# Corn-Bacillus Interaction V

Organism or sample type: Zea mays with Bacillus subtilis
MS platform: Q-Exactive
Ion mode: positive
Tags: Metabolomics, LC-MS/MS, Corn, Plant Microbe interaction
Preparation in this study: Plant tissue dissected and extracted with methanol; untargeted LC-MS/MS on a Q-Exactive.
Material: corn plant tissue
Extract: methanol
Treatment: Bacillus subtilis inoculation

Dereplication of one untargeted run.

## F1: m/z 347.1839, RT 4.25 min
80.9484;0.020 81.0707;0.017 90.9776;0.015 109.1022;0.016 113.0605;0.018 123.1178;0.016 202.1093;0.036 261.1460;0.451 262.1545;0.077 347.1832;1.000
The ion is C18H28NaO5+. This ion alone may not settle the call.
Annotated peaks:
  261.1460 C14H22NaO3+ (loss of C4H6O2)
  347.1832 C18H28NaO5+ (precursor)

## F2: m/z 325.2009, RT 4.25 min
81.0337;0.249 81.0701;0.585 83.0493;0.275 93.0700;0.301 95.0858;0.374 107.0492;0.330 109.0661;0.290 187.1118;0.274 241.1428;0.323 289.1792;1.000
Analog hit: FA 18:2;O3 | [M+H-H2O]+ | delta +13.9793 | +O -H2. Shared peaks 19, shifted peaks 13. Ion formula C18H29O5+. The link is tentative.
Annotated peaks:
  81.0337 C5H5O+
  81.0701 C6H9+
  83.0493 C5H7O+
  93.0700 C7H9+
  95.0858 C7H11+
  107.0492 C7H7O+
  289.1792 C18H25O3+ (loss of 2 H2O)

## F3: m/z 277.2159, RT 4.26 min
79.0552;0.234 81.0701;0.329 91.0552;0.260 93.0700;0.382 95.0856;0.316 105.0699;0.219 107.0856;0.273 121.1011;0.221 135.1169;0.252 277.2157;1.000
The ion is C18H29O2+.
Annotated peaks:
  79.0552 C6H7+ (loss of C12H22O2)
  81.0701 C6H9+ (loss of C12H20O2)
  91.0552 C7H7+ (loss of C11H22O2)
  93.0700 C7H9+ (loss of C11H20O2)
  95.0856 C7H11+ (loss of C11H18O2)
  105.0699 C8H9+ (loss of C10H20O2)
  107.0856 C8H11+ (loss of C10H18O2)
  121.1011 C9H13+ (loss of C9H16O2)
  135.1169 C10H15+ (loss of C8H14O2)
  277.2157 C18H29O2+ (precursor)

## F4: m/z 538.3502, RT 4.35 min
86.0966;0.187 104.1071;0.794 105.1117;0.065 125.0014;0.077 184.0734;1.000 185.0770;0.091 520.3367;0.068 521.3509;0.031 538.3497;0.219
Lipid LPC 18:1;O (C26H52NO8P, [M+H]+); chains and positions are not fixed.
Annotated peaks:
  86.0966 C5H12N+
  104.1071 C5H14NO+
  184.0734 C5H15NO4P+
  538.3497 C26H53NO8P+ (precursor)

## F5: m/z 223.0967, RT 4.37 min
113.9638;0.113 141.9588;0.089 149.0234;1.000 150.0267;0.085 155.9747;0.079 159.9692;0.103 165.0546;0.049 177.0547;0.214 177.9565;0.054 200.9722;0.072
Diethyl phthalate, CCOC(=O)c1ccccc1C(=O)OCC; C12H14O4, [M+H]+. No standard was run. Class: Benzene and substituted derivatives.
Annotated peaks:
  149.0234 C8H5O3+ (loss of C4H10O)
  165.0546 C9H9O3+ (loss of C3H6O)
  177.0547 C10H9O3+ (loss of C2H6O)
Possible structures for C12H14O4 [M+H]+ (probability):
  94% Diethyl phthalate, CCOC(=O)c1ccccc1C(=O)OCC
  6% not listed

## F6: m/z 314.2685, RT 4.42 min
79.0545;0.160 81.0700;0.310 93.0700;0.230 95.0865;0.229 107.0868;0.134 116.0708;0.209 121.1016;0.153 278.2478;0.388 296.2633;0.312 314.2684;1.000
The ion is C18H36NO3+.
Annotated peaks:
  79.0545 C6H7+
  81.0700 C6H9+
  93.0700 C7H9+
  95.0865 C7H11+
  116.0708 C5H10NO2+ (loss of C13H26O)
  121.1016 C9H13+ (loss of C9H23NO3)
  278.2478 C18H32NO+ (loss of 2 H2O)
  314.2684 C18H36NO3+ (precursor)

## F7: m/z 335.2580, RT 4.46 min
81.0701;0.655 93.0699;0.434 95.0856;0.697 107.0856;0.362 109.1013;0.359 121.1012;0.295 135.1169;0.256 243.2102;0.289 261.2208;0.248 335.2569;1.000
The ion is C21H35O3+.
Annotated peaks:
  81.0701 C6H9+
  93.0699 C7H9+
  95.0856 C7H11+
  107.0856 C8H11+
  109.1013 C8H13+
  121.1012 C9H13+
  135.1169 C10H15+
  243.2102 C18H27+ (loss of C3H8O3)
  261.2208 C18H29O+ (loss of C3H6O2)
  335.2569 C21H35O3+ (precursor)

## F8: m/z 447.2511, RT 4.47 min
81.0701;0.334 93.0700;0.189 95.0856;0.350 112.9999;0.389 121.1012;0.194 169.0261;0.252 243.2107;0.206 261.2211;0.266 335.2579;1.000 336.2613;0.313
C22H40O7P+; most likely C22H39O7P as [M+H]+. No structure assigned. Class: Glycerophospholipids.
Annotated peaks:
  81.0701 C6H9+
  93.0700 C7H9+
  95.0856 C7H11+
  112.9999 CH6O4P+
  121.1012 C9H13+
  169.0261 C4H10O5P+
  243.2107 C18H27+
  261.2211 C18H29O+ (loss of C4H11O6P)
  335.2579 C21H35O3+ (loss of CH5O4P)
Possible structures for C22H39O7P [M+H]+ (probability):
  11% CCC=CCC=CCC=CCCCCCCCC(=O)OCC(O)COP(=O)(O)OC (in silico)
  4% CCC=CCC=CCC=CCCCCCCCC(=O)OC(CO)COP(=O)(O)OC (in silico)
  85% not listed

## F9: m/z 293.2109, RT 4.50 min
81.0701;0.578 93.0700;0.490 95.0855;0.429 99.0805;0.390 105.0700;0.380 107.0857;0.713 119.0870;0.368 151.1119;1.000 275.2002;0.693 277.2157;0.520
Unknown.

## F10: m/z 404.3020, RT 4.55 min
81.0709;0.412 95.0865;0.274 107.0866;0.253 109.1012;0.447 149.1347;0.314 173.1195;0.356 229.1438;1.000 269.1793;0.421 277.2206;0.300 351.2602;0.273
The ion is C21H42NO6+.
Annotated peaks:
  81.0709 C6H9+
  95.0865 C7H11+
  109.1012 C8H13+
  173.1195 C12H15N+•
  229.1438 C12H21O4+ (loss of C9H21NO2)

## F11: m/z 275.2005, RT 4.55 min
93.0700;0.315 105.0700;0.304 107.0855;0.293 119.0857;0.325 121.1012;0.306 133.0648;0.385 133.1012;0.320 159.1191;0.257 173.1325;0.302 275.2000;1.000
The ion is C18H27O2+. Class: Fatty Acyls.
Annotated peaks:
  93.0700 C7H9+ (loss of C11H18O2)
  105.0700 C8H9+ (loss of C10H18O2)
  107.0855 C8H11+ (loss of C10H16O2)
  119.0857 C9H11+ (loss of C9H16O2)
  121.1012 C9H13+ (loss of C9H14O2)
  133.0648 C9H9O+ (loss of C9H18O)
  133.1012 C10H13+ (loss of C8H14O2)
  173.1325 C13H17+ (loss of C5H10O2)
  275.2000 C18H27O2+ (precursor)

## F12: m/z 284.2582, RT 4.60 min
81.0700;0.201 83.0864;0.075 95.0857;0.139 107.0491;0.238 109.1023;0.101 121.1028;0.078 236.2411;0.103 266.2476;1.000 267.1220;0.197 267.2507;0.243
The ion is C17H34NO2+.
Annotated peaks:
  81.0700 C6H9+
  83.0864 C6H11+
  95.0857 C7H11+ (loss of C10H23NO2)
  107.0491 C7H7O+ (loss of C10H27NO)
  266.2476 C17H32NO+ (loss of H2O)
